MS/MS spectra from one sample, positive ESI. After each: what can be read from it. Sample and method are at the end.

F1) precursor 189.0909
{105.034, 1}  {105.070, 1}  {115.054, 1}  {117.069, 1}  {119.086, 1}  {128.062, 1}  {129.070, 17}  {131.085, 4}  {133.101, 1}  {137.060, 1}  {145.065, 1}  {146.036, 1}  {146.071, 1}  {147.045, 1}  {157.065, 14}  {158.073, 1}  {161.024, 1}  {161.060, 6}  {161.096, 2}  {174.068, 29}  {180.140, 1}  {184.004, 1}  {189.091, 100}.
The ion is C12H13O2+. Elutes at 211 s.
Peak formulas, by exact mass: 105.034 = C7H5O+ (loss of C5H8O); 117.069 = C9H9+ (loss of C3H4O2); 129.070 = C10H9+ (loss of C2H4O2); 131.085 = C10H11+ (loss of C2H2O2); 133.101 = C10H13+ (loss of C2O2); 137.060 = C8H9O2+ (loss of C4H4); 157.065 = C11H9O+ (loss of CH4O); 161.060 = C10H9O2+ (loss of C2H4); 161.096 = C11H13O+ (loss of CO); 174.068 = C11H10O2+•; 189.091 = precursor

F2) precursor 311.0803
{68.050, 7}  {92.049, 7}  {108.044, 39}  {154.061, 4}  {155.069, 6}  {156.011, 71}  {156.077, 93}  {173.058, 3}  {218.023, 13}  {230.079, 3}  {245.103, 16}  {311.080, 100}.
Level 2: Sulfadimethoxine | C12H14N4O4S | [M+H]+ | COc1cc(NS(=O)(=O)c2ccc(N)cc2)nc(OC)n1. Class: Benzene and substituted derivatives. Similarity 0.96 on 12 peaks. Elutes at 219 s.
Peak formulas, by exact mass: 92.049 = C6H6N+ (piece *c1ccc(N)cc1); 108.044 = C6H6NO+; 154.061 = C6H8N3O2+ (piece *Nc1cc(OC)nc(OC)n1); 156.011 = C6H6NO2S+ (piece *S(=O)(=O)c1ccc(N)cc1); 156.077 = C6H10N3O2+ (piece *Nc1cc(OC)nc(OC)n1); 218.023 = C6H8N3O4S+ (piece *S(=O)(=O)Nc1cc(OC)nc(OC)n1); 245.103 = C12H13N4O2+ (loss of H2O2S); 311.080 = precursor

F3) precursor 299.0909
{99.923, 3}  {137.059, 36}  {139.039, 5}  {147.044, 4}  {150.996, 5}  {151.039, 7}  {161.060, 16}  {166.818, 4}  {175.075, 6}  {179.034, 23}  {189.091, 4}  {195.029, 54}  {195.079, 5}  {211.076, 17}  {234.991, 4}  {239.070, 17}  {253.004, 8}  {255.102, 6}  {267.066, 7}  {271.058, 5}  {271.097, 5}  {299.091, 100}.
The ion is C17H15O5+. Elutes at 221 s.
Peak formulas, by exact mass: 137.059 = C8H9O2+; 139.039 = C7H7O3+; 147.044 = C9H7O2+; 151.039 = C8H7O3+; 161.060 = C10H9O2+; 175.075 = C11H11O2+; 179.034 = C9H7O4+; 195.029 = C9H7O5+; 211.076 = C14H11O2+ (loss of C3H4O3); 239.070 = C15H11O3+ (loss of C2H4O2); 255.102 = C16H15O3+ (loss of CO2); 267.066 = C16H11O4+ (loss of CH4O); 271.097 = C16H15O4+ (loss of CO); 299.091 = precursor

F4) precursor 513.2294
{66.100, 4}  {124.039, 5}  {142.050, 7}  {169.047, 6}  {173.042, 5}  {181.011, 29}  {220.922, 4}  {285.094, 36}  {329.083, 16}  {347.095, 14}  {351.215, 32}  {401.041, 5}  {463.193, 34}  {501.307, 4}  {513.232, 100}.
Unassigned. Elutes at 222 s.

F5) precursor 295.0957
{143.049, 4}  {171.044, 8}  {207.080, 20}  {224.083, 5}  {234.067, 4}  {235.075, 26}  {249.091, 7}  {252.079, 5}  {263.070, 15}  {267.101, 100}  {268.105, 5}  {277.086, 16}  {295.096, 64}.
The ion is C18H15O4+. Elutes at 229 s.
Peak formulas, by exact mass: 143.049 = C10H7O+; 171.044 = C11H7O2+; 207.080 = C15H11O+ (loss of C3H4O3); 235.075 = C16H11O2+ (loss of C2H4O2); 249.091 = C17H13O2+ (loss of CH2O2); 263.070 = C17H11O3+ (loss of CH4O); 267.101 = C17H15O3+ (loss of CO); 277.086 = C18H13O3+ (loss of H2O); 295.096 = precursor

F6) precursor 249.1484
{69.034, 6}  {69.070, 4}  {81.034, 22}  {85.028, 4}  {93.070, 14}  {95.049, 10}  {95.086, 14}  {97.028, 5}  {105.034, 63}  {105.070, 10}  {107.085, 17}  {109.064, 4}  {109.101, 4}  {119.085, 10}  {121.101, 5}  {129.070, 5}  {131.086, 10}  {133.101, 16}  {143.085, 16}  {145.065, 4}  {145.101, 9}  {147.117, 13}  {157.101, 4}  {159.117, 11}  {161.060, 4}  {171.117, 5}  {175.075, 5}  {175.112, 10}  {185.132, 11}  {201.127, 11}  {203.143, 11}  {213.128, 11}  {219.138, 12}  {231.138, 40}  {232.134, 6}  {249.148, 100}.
The ion is C15H21O3+. Elutes at 234 s.
Peak formulas, by exact mass: 69.034 = C4H5O+; 69.070 = C5H9+; 81.034 = C5H5O+; 85.028 = C4H5O2+; 93.070 = C7H9+; 95.049 = C6H7O+; 95.086 = C7H11+; 97.028 = C5H5O2+; 105.034 = C7H5O+; 105.070 = C8H9+; 107.085 = C8H11+; 109.064 = C7H9O+; 109.101 = C8H13+; 119.085 = C9H11+; 121.101 = C9H13+; 129.070 = C10H9+; 131.086 = C10H11+; 133.101 = C10H13+; 143.085 = C11H11+; 145.065 = C10H9O+; 145.101 = C11H13+; 147.117 = C11H15+; 157.101 = C12H13+ (loss of C3H8O3); 159.117 = C12H15+ (loss of C3H6O3); 161.060 = C10H9O2+ (loss of C5H12O); 171.117 = C13H15+ (loss of C2H6O3); 175.075 = C11H11O2+ (loss of C4H10O); 175.112 = C12H15O+ (loss of C3H6O2); 185.132 = C14H17+ (loss of CH2O2 + H2O); 201.127 = C14H17O+ (loss of CH4O2); 203.143 = C14H19O+ (loss of CH2O2); 213.128 = C15H17O+ (loss of 2 H2O); 219.138 = C14H19O2+ (loss of CH2O); 231.138 = C15H19O2+ (loss of H2O); 249.148 = precursor

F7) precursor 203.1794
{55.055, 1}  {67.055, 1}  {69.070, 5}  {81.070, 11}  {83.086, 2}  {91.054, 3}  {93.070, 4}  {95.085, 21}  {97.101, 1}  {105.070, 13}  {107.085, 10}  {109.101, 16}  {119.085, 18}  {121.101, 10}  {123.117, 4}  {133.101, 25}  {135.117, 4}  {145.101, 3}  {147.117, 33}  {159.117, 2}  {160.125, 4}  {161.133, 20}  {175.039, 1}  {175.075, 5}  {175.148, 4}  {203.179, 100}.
The ion is C15H23+. Elutes at 237 s.
Peak formulas, by exact mass: 67.055 = C5H7+; 69.070 = C5H9+; 81.070 = C6H9+; 83.086 = C6H11+; 91.054 = C7H7+; 93.070 = C7H9+; 95.085 = C7H11+; 105.070 = C8H9+ (loss of C7H14); 107.085 = C8H11+ (loss of C7H12); 109.101 = C8H13+ (loss of C7H10); 119.085 = C9H11+ (loss of C6H12); 121.101 = C9H13+ (loss of C6H10); 123.117 = C9H15+ (loss of C6H8); 133.101 = C10H13+ (loss of C5H10); 135.117 = C10H15+ (loss of C5H8); 145.101 = C11H13+ (loss of C4H10); 147.117 = C11H15+ (loss of C4H8); 159.117 = C12H15+ (loss of C3H8); 160.125 = C12H16+•; 161.133 = C12H17+ (loss of C3H6); 175.148 = C13H19+ (loss of C2H4); 203.179 = precursor

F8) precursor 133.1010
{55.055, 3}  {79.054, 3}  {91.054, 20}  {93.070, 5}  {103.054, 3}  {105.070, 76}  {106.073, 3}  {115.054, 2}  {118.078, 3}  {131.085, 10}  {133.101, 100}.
The ion is C10H13+. Elutes at 246 s.
Peak formulas, by exact mass: 79.054 = C6H7+ (loss of C4H6); 91.054 = C7H7+ (loss of C3H6); 93.070 = C7H9+ (loss of C3H4); 105.070 = C8H9+ (loss of C2H4); 133.101 = precursor

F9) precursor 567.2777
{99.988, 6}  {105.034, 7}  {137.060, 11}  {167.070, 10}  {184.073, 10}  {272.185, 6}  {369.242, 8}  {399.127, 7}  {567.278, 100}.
Unassigned. Elutes at 251 s.

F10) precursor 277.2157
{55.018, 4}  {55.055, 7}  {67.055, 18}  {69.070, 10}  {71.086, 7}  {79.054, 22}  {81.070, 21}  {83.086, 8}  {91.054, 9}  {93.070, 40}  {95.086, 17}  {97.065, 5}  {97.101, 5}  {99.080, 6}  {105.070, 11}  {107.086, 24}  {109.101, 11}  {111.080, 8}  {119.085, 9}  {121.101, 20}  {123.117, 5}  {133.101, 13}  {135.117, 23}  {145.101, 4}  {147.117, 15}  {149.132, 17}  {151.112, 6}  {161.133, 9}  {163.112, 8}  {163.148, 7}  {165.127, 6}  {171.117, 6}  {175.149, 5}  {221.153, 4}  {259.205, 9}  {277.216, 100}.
The ion is C18H29O2+. Elutes at 263 s.
Peak formulas, by exact mass: 55.018 = C3H3O+; 55.055 = C4H7+; 67.055 = C5H7+; 69.070 = C5H9+; 71.086 = C5H11+; 79.054 = C6H7+; 81.070 = C6H9+; 83.086 = C6H11+; 91.054 = C7H7+; 93.070 = C7H9+; 95.086 = C7H11+; 97.065 = C6H9O+; 97.101 = C7H13+; 99.080 = C6H11O+; 105.070 = C8H9+; 107.086 = C8H11+; 109.101 = C8H13+; 111.080 = C7H11O+; 119.085 = C9H11+; 121.101 = C9H13+; 123.117 = C9H15+; 133.101 = C10H13+; 135.117 = C10H15+; 145.101 = C11H13+; 147.117 = C11H15+; 149.132 = C11H17+; 151.112 = C10H15O+; 161.133 = C12H17+; 163.112 = C11H15O+; 163.148 = C12H19+; 165.127 = C11H17O+; 175.149 = C13H19+; 221.153 = C14H21O2+ (loss of C4H8); 259.205 = C18H27O+ (loss of H2O); 277.216 = precursor

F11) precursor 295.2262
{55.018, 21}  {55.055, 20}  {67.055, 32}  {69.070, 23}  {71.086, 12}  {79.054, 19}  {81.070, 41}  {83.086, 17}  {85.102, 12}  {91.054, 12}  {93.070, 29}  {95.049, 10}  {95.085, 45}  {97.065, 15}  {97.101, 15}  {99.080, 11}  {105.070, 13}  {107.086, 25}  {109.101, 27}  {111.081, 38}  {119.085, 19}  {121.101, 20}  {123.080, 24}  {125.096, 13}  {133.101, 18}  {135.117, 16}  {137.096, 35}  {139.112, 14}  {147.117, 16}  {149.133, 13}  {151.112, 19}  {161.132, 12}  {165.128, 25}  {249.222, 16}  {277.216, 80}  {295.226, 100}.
The ion is C18H31O3+. Elutes at 264 s.
Peak formulas, by exact mass: 55.018 = C3H3O+; 55.055 = C4H7+; 67.055 = C5H7+; 69.070 = C5H9+; 71.086 = C5H11+; 79.054 = C6H7+; 81.070 = C6H9+; 83.086 = C6H11+; 85.102 = C6H13+; 91.054 = C7H7+; 93.070 = C7H9+; 95.049 = C6H7O+; 95.085 = C7H11+; 97.065 = C6H9O+; 97.101 = C7H13+; 99.080 = C6H11O+; 105.070 = C8H9+; 107.086 = C8H11+; 109.101 = C8H13+; 111.081 = C7H11O+; 119.085 = C9H11+; 121.101 = C9H13+; 123.080 = C8H11O+; 125.096 = C8H13O+; 133.101 = C10H13+; 135.117 = C10H15+; 137.096 = C9H13O+; 139.112 = C9H15O+; 147.117 = C11H15+; 149.133 = C11H17+; 151.112 = C10H15O+; 161.132 = C12H17+; 165.128 = C11H17O+; 249.222 = C17H29O+ (loss of CH2O2); 277.216 = C18H29O2+ (loss of H2O); 295.226 = precursor

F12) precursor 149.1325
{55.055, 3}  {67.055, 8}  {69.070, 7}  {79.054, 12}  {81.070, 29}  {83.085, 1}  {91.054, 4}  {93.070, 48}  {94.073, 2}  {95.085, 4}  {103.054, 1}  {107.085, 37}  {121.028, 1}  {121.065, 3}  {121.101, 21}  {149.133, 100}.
The ion is C11H17+. Elutes at 264 s.
Peak formulas, by exact mass: 55.055 = C4H7+ (loss of C7H10); 67.055 = C5H7+ (loss of C6H10); 69.070 = C5H9+ (loss of C6H8); 79.054 = C6H7+ (loss of C5H10); 81.070 = C6H9+ (loss of C5H8); 91.054 = C7H7+ (loss of C4H10); 93.070 = C7H9+ (loss of C4H8); 95.085 = C7H11+ (loss of C4H6); 107.085 = C8H11+ (loss of C3H6); 121.101 = C9H13+ (loss of C2H4); 149.133 = precursor

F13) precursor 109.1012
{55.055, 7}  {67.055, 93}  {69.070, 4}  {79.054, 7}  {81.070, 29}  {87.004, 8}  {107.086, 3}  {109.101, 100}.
The ion is C8H13+. Elutes at 264 s.
Peak formulas, by exact mass: 55.055 = C4H7+ (loss of C4H6); 67.055 = C5H7+ (loss of C3H6); 69.070 = C5H9+ (loss of C3H4); 79.054 = C6H7+ (loss of C2H6); 81.070 = C6H9+ (loss of C2H4); 109.101 = precursor

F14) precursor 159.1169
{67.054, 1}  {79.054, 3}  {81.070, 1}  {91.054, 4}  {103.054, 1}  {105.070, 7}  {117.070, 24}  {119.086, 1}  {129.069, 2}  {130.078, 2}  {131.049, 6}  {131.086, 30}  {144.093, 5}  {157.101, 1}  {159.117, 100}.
The ion is C12H15+. Elutes at 264 s.
Peak formulas, by exact mass: 79.054 = C6H7+ (loss of C6H8); 81.070 = C6H9+ (loss of C6H6); 91.054 = C7H7+ (loss of C5H8); 105.070 = C8H9+ (loss of C4H6); 117.070 = C9H9+ (loss of C3H6); 129.069 = C10H9+ (loss of C2H6); 131.086 = C10H11+ (loss of C2H4); 144.093 = C11H12+•; 159.117 = precursor

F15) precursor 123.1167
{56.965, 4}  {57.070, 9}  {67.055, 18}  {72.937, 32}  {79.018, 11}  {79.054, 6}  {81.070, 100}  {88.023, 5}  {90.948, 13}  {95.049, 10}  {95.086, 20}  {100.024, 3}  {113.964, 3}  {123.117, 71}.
The ion is C9H15+. Elutes at 265 s.
Peak formulas, by exact mass: 57.070 = C4H9+ (loss of C5H6); 67.055 = C5H7+ (loss of C4H8); 79.054 = C6H7+ (loss of C3H8); 81.070 = C6H9+ (loss of C3H6); 95.086 = C7H11+ (loss of C2H4); 123.117 = precursor

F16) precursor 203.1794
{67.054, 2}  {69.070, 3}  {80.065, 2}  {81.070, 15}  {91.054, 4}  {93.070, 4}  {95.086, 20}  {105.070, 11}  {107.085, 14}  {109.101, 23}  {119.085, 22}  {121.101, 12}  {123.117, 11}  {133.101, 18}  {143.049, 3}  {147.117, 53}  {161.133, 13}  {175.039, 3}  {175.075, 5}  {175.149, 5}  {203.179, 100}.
The ion is C15H23+. Elutes at 268 s.
Peak formulas, by exact mass: 67.054 = C5H7+; 69.070 = C5H9+; 81.070 = C6H9+; 91.054 = C7H7+; 93.070 = C7H9+; 95.086 = C7H11+; 105.070 = C8H9+ (loss of C7H14); 107.085 = C8H11+ (loss of C7H12); 109.101 = C8H13+ (loss of C7H10); 119.085 = C9H11+ (loss of C6H12); 121.101 = C9H13+ (loss of C6H10); 123.117 = C9H15+ (loss of C6H8); 133.101 = C10H13+ (loss of C5H10); 147.117 = C11H15+ (loss of C4H8); 161.133 = C12H17+ (loss of C3H6); 175.149 = C13H19+ (loss of C2H4); 203.179 = precursor

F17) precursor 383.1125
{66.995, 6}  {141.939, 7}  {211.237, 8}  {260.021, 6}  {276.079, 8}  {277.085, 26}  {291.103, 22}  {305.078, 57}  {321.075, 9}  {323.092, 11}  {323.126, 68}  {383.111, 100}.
Not annotated. Elutes at 271 s.

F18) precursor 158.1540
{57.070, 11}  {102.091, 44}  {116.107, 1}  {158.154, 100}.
C9H20NO+; most likely C9H19NO as [M+H]+. No structure assigned. Elutes at 277 s.
Peak formulas, by exact mass: 57.070 = C4H9+; 102.091 = C5H12NO+ (loss of C4H8); 158.154 = precursor

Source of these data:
Organism: Mus musculus
Acquired on: Q Exactive
Study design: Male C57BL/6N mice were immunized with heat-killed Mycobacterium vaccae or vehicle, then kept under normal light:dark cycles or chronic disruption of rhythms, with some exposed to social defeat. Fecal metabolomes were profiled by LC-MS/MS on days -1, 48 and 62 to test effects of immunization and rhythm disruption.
Material: feces
Time: day -1
Strain: C57BL/6N
Latitude and longitude as deposited: 40.10 N, 107.25 W
Setting: chronic disruption of rhythms
Social defeat: SD
Method: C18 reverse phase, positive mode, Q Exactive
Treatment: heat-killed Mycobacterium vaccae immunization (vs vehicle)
Project: ONR Primary - Stool
MassIVE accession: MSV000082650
